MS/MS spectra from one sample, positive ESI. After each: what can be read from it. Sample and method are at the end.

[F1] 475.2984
pic 251.0463 / 88, pic 252.0512 / 15, pic 307.1092 / 94 [C16H20O4P+], pic 308.1127 / 20, pic 363.1722 / 100 [C20H28O4P+], pic 364.1768 / 20, pic 419.2348 / 8 [C24H36O4P+ (loss of C4H8)]
Which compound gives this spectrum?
Likely formula C28H43O4P ([M+H]+, ion C28H44O4P+). (p = 0.90). Retention 492 s.
Chance of each structure for C28H43O4P [M+H]+: bis(2,4-ditert-butylphenyl) hydrogen phosphate, CC(C)(C)c1ccc(OP(=O)(O)Oc2ccc(C(C)(C)C)cc2C(C)(C)C)c(C(C)(C)C)c1, p=30% | bis(2,6-ditert-butylphenyl) hydrogen phosphate, CC(C)(C)c1cccc(C(C)(C)C)c1OP(=O)(O)Oc1c(C(C)(C)C)cccc1C(C)(C)C, p=7% | CC(C)(C)CC(C)(C)c1ccc(OP(=O)(O)Oc2ccc(C(C)(C)CC(C)(C)C)cc2)cc1, p=4% | bis(3,5-ditert-butylphenyl) hydrogen phosphate, CC(C)(C)c1cc(OP(=O)(O)Oc2cc(C(C)(C)C)cc(C(C)(C)C)c2)cc(C(C)(C)C)c1, p=3% | none of these, p=56%

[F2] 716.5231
pic 263.2403 / 6, pic 575.5043 / 100 [C37H67O4+], pic 576.5064 / 38, pic 577.5090 / 11
Annotation?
Lipid: PE 34:2 (C39H74NO8P, [M+H]+). Only the total of carbons and double bonds is known. Retention 580 s.

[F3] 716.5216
pic 239.2372 / 5 [C16H31O+], pic 263.2360 / 4, pic 575.5032 / 100 [C37H67O4+], pic 576.5063 / 44, pic 577.5114 / 10
What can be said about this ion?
Lipid: PE 34:2 (C39H74NO8P, [M+H]+). Sum composition; the individual chains are not resolved. Retention 583 s.

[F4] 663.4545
pic 311.2937 / 5, pic 383.1441 / 7, pic 439.2033 / 39 [C26H32O4P+], pic 440.2042 / 9, pic 495.2660 / 100 [C30H40O4P+], pic 496.2690 / 39, pic 497.2727 / 7, pic 551.3295 / 78 [C34H48O4P+], pic 552.3295 / 25, pic 607.3915 / 48 [C38H56O4P+ (loss of C4H8)], pic 608.3920 / 15, pic 609.3990 / 5, pic 663.4532 / 16 [precursor]
Identity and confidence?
Tris(2,4-di-tert-butylphenyl)phosphate, C42H63O4P, [M+H]+, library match (level 2). SMILES CC(C)(C)c1ccc(OP(=O)(Oc2ccc(C(C)(C)C)cc2C(C)(C)C)Oc2ccc(C(C)(C)C)cc2C(C)(C)C)c(C(C)(C)C)c1. Retention 708 s.

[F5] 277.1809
pic 115.0549 / 8 [C9H7+], pic 117.0704 / 29 [C9H9+], pic 137.0599 / 22 [C8H9O2+], pic 143.0497 / 9 [C10H7O+], pic 145.0651 / 100 [C10H9O+], pic 146.0683 / 10, pic 162.0679 / 30 [C10H10O2+•], pic 163.0725 / 4, pic 175.0759 / 5 [C11H11O2+], pic 177.0912 / 74 [C11H13O2+], pic 178.0951 / 7
Identity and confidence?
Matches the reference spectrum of 6-Gingerol. Formula C17H26O4, ion [M+H-H2O]+, structure CCCCCC(O)CC(=O)CCc1ccc(O)c(OC)c1. Retention 343 s.

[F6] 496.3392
pic 86.0974 / 5 [C5H12N+], pic 104.1077 / 17 [C5H14NO+], pic 125.0004 / 5 [C2H6O4P+], pic 184.0737 / 100 [C5H15NO4P+], pic 185.0800 / 4, pic 313.2742 / 5 [C19H37O3+], pic 478.3253 / 4, pic 496.3409 / 21 [precursor]
What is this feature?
LPC 16:0, C24H50NO7P, [M+H]+; lysophosphatidylcholine by its class-specific fragments. Retention 421 s.

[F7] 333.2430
pic 115.0553 / 5 [C9H7+], pic 117.0703 / 23 [C9H9+], pic 137.0604 / 24 [C8H9O2+], pic 143.0496 / 5 [C10H7O+], pic 145.0649 / 85 [C10H9O+], pic 146.0680 / 10, pic 162.0677 / 28 [C10H10O2+•], pic 163.0745 / 6, pic 175.0753 / 6 [C11H11O2+], pic 177.0912 / 100 [C11H13O2+], pic 178.0943 / 11
Annotation?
The ion is C21H33O3+. (p = 1.00). Retention 438 s.

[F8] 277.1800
pic 115.0559 / 8, pic 117.0700 / 31 [C9H9+], pic 137.0598 / 17 [C8H9O2+], pic 143.0493 / 9 [C10H7O+], pic 145.0657 / 100 [C10H9O+], pic 146.0686 / 12, pic 162.0661 / 21, pic 163.0736 / 7, pic 177.0914 / 55 [C11H13O2+], pic 178.0947 / 7, pic 257.2675 / 5, pic 275.2790 / 24
Which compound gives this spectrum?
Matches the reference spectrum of 6-Gingerol. Formula C17H26O4, ion [M+H-H2O]+, structure C(Cc1ccc(O)c(OC)c1)C(=O)CC(O)CCCCC. Retention 346 s.

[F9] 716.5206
pic 239.2350 / 5, pic 245.2257 / 6, pic 250.2530 / 10 [C17H32N+], pic 251.2575 / 4, pic 262.2526 / 100 [C18H32N+], pic 263.2555 / 19, pic 272.2597 / 4 [C16H34NO2+], pic 280.2617 / 11, pic 306.2776 / 7, pic 504.4710 / 5, pic 516.4796 / 27 [C34H62NO2+], pic 517.4788 / 9 [C38H61+], pic 518.4903 / 5, pic 534.4884 / 19 [C34H64NO3+], pic 535.4871 / 6, pic 575.5040 / 60 [C37H67O4+], pic 576.5067 / 26, pic 577.5156 / 7, pic 696.5379 / 11
What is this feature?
phosphatidylethanolamine; PE 34:2; C39H74NO8P; [M+H]+. Retention 597 s.

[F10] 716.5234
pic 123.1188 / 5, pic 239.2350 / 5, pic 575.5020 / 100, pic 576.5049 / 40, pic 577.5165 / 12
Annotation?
[M+H]+ of PE 34:2, C39H74NO8P (rule-based lipid annotation). Sum composition; the individual chains are not resolved. Retention 578 s.

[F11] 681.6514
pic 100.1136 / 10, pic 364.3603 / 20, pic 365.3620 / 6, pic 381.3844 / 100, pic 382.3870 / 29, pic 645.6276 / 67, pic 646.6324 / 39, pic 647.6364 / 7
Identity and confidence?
No confident match or formula. Retention 579 s.

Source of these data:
Source given for the study: food metagenome
MS platform: maXis
Method: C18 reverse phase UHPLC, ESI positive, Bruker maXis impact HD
Setting: liquid
Extract: ethanol-water (9:1)
Food category: beverage_nonalcoholic
Material: beverage
Dataset: GFOP - Food - Beverage - Data set 1
